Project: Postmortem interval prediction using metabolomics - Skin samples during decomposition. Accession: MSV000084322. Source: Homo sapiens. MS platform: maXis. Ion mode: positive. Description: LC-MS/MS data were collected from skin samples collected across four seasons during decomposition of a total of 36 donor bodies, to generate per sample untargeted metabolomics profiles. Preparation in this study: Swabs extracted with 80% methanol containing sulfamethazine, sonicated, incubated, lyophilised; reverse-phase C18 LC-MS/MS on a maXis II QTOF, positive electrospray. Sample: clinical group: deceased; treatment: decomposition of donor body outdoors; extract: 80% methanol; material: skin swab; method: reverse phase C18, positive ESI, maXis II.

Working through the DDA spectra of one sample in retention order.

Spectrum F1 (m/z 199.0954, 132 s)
mz 95.049, y 18, ion C6H7O+; mz 135.081, y 28, ion C9H11O+ loss of CH2O2 + H2O; mz 139.074, y 20, ion C8H11O2+ loss of C2H4O2; mz 141.094, y 17; mz 153.096, y 22; mz 164.077, y 12; mz 181.023, y 13; mz 181.085, y 100, ion C10H13O3+ loss of H2O; mz 182.048, y 12; mz 199.098, y 60, ion C10H15O4+ (precursor)
ID: Composition C10H15O4+; not identified further. (p = 0.99)

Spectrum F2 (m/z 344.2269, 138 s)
mz 105.033, y 17, ion C7H5O+; mz 133.090, y 8; mz 163.077, y 100, ion C10H11O2+; mz 164.083, y 13; mz 177.109, y 6; mz 185.076, y 7; mz 283.172, y 8, ion C12H27O7+ loss of C2H7NO; mz 327.201, y 71, ion C14H31O8+ loss of NH3; mz 328.199, y 20, ion C13H30NO8+ loss of CH4; mz 344.227, y 19, ion C14H34NO8+ (precursor)
ID: Composition C14H34NO8+; not identified further. Class: Organooxygen compounds. (p = 1.00)

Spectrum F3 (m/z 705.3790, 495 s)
mz 117.094, y 27; mz 175.123, y 16; mz 175.138, y 17; mz 361.150, y 15, ion C21H18FN4O+; mz 365.131, y 41; mz 447.190, y 22, ion C30H24FN2O+; mz 526.259, y 16; mz 541.390, y 15; mz 703.514, y 18; mz 705.373, y 100, ion C43H50FN4O4+ (precursor)
ID: Best formula C43H49FN4O4 as [M+H]+; not identified further.

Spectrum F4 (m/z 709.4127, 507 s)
mz 117.095, y 8; mz 277.202, y 7, ion C15H25N4O+; mz 365.124, y 27; mz 579.286, y 7, ion C33H33F2N8+; mz 651.336, y 12, ion C37H41F2N8O+ loss of C4H10; mz 652.339, y 7; mz 707.259, y 13; mz 707.392, y 100; mz 707.496, y 22; mz 709.420, y 86, ion C41H51F2N8O+ (precursor)
ID: C41H51F2N8O+ fits the precursor and fragments; [M+H]+ of C41H50F2N8O. Structure not assigned.
